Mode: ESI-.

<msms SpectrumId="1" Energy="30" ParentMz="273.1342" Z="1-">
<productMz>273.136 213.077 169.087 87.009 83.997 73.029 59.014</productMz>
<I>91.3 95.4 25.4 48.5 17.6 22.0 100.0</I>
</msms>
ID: Ion formula C13H21O6-; adduct and structure open. Confidence 1.00. RT 867 s.
Peak formulas, by exact mass: 273.136 C13H21O6- (precursor); 213.077 C10H13O5- loss of C3H8O; 169.087 C9H13O3-; 87.009 C3H3O3-; 73.029 C3H5O2-; 59.014 C2H3O2-

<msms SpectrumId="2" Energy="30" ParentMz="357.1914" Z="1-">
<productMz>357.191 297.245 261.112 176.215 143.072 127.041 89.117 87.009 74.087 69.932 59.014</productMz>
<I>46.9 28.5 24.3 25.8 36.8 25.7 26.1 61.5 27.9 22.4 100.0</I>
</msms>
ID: Ion formula C18H29O7-; adduct and structure open. Confidence 0.98. RT 867 s.
Peak formulas, by exact mass: 357.191 C18H29O7- (precursor); 143.072 C7H11O3-; 127.041 C6H7O3-; 87.009 C3H3O3-; 59.014 C2H3O2-

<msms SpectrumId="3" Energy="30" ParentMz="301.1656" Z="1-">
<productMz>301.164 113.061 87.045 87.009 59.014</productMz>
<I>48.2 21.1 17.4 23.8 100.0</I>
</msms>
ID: Ion formula C15H25O6-; adduct and structure open. Confidence 1.00. RT 867 s.
Peak formulas, by exact mass: 301.164 C15H25O6- (precursor); 113.061 C6H9O2-; 87.045 C4H7O2-; 87.009 C3H3O3-; 59.014 C2H3O2-

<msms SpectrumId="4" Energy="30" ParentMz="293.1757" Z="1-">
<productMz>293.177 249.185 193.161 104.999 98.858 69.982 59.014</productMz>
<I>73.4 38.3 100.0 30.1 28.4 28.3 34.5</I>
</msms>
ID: Ion formula C17H25O4-; adduct and structure open. Confidence 0.95. RT 867 s.
Peak formulas, by exact mass: 293.177 C17H25O4- (precursor); 249.185 C16H25O2- loss of CO2; 193.161 C13H21O-; 59.014 C2H3O2-

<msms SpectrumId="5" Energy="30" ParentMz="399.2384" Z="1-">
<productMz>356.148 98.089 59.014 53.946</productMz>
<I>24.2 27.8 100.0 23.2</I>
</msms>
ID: Ion formula C21H35O7-; adduct and structure open. Confidence 0.93. RT 868 s.
Peak formulas, by exact mass: 59.014 C2H3O2-

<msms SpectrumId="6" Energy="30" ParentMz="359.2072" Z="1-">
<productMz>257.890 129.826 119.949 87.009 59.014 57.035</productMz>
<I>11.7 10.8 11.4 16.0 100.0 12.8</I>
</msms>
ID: Ion formula C18H31O7-; adduct and structure open. Confidence 0.98. RT 868 s.
Peak formulas, by exact mass: 87.009 C3H3O3-; 59.014 C2H3O2-; 57.035 C3H5O-

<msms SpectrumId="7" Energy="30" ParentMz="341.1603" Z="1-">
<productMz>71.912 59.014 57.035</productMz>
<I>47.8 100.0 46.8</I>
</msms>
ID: Ion formula C17H25O7-; adduct and structure open. Confidence 0.92. RT 868 s.
Peak formulas, by exact mass: 59.014 C2H3O2-; 57.035 C3H5O-

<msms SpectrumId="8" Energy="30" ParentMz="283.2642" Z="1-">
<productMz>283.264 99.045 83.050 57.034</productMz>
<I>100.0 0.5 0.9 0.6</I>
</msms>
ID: Ion formula C18H35O2-; adduct and structure open. May be an in-source fragment. Confidence 0.98. RT 868 s.
Peak formulas, by exact mass: 283.264 C18H35O2- (precursor); 99.045 C5H7O2-; 83.050 C5H7O-; 57.034 C3H5O-

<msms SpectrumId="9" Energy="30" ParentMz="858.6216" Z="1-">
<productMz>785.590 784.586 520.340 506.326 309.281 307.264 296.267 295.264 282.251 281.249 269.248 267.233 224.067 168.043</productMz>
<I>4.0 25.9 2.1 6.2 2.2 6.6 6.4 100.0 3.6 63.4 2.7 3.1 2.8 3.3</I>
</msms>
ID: PC 18:1_19:1, C45H86NO8P, [M+CH3COO]-; phosphatidylcholine by its class-specific fragments. RT 868 s.
Peak formulas, by exact mass: 784.586 C44H83NO8P- loss of C3H6O2; 506.326 C25H49NO7P-; 307.264 C20H35O2-; 295.264 C19H35O2-; 281.249 C18H33O2-

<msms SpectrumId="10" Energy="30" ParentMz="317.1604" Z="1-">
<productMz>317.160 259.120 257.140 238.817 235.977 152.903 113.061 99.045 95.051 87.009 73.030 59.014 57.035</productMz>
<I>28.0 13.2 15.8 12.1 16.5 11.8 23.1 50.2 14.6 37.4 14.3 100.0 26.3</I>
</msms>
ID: Ion formula C15H25O7-; adduct and structure open. Confidence 0.97. RT 868 s.
Peak formulas, by exact mass: 317.160 C15H25O7- (precursor); 259.120 C12H19O6- loss of C3H6O; 113.061 C6H9O2-; 99.045 C5H7O2-; 95.051 C6H7O-; 87.009 C3H3O3-; 73.030 C3H5O2-; 59.014 C2H3O2-; 57.035 C3H5O-

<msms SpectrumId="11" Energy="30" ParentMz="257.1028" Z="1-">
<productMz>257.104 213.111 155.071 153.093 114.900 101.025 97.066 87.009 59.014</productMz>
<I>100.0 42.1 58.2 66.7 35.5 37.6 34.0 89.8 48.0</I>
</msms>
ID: Ion formula C12H17O6-; adduct and structure open. Confidence 0.97. RT 868 s.
Peak formulas, by exact mass: 257.104 C12H17O6- (precursor); 155.071 C8H11O3-; 153.093 C9H13O2-; 101.025 C4H5O3-; 97.066 C6H9O-; 87.009 C3H3O3-; 59.014 C2H3O2-

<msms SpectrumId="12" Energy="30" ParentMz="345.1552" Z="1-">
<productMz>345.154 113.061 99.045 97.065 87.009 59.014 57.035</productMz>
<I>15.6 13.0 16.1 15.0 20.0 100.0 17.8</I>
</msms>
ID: Ion formula C16H25O8-; adduct and structure open. Confidence 0.97. RT 868 s.
Peak formulas, by exact mass: 345.154 C16H25O8- (precursor); 113.061 C6H9O2-; 99.045 C5H7O2-; 97.065 C6H9O-; 87.009 C3H3O3-; 59.014 C2H3O2-; 57.035 C3H5O-

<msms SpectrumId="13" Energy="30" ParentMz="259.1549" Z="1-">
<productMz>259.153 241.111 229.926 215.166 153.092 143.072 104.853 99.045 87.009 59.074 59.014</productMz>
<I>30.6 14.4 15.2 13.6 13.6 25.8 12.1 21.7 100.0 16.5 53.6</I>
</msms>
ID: Ion formula C13H23O5-; adduct and structure open. Confidence 1.00. RT 868 s.
Peak formulas, by exact mass: 259.153 C13H23O5- (precursor); 215.166 C12H23O3- loss of CO2; 153.092 C9H13O2-; 143.072 C7H11O3-; 99.045 C5H7O2-; 87.009 C3H3O3-; 59.014 C2H3O2-

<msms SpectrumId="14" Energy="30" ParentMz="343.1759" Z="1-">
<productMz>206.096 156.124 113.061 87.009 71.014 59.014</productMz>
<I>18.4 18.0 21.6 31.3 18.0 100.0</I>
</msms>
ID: Ion formula C17H27O7-; adduct and structure open. Confidence 0.98. RT 869 s.
Peak formulas, by exact mass: 113.061 C6H9O2-; 87.009 C3H3O3-; 71.014 C3H3O2-; 59.014 C2H3O2-

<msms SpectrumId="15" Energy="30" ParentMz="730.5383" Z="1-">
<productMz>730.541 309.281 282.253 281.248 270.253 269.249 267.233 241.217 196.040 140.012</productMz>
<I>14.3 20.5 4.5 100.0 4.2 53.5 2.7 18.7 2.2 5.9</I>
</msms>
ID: Fragments are those of a phosphatidylethanolamine. Mass fits PE 35:1, C40H78NO8P, as [M-H]-. RT 869 s.
Peak formulas, by exact mass: 730.541 C40H77NO8P- (precursor); 309.281 C20H37O2-; 281.248 C18H33O2-; 269.249 C17H33O2-; 241.217 C15H29O2-; 140.012 C2H7NO4P-

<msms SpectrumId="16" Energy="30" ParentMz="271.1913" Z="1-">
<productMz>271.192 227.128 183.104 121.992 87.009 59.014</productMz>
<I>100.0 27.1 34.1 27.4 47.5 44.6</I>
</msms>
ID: Ion formula C15H27O4-; adduct and structure open. Confidence 0.97. RT 869 s.
Peak formulas, by exact mass: 271.192 C15H27O4- (precursor); 227.128 C12H19O4- loss of C3H8; 87.009 C3H3O3-; 59.014 C2H3O2-

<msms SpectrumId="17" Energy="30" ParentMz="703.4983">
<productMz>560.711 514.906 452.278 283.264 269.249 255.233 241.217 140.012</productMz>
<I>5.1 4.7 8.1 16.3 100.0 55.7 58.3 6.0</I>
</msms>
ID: No annotation. RT 869 s.

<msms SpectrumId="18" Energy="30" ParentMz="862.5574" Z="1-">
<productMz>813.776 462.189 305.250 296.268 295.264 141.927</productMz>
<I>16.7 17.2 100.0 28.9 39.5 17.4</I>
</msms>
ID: Unassigned. RT 869 s.

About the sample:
Acquired on: Thermo Orbitrap ID-X Tribrid
Run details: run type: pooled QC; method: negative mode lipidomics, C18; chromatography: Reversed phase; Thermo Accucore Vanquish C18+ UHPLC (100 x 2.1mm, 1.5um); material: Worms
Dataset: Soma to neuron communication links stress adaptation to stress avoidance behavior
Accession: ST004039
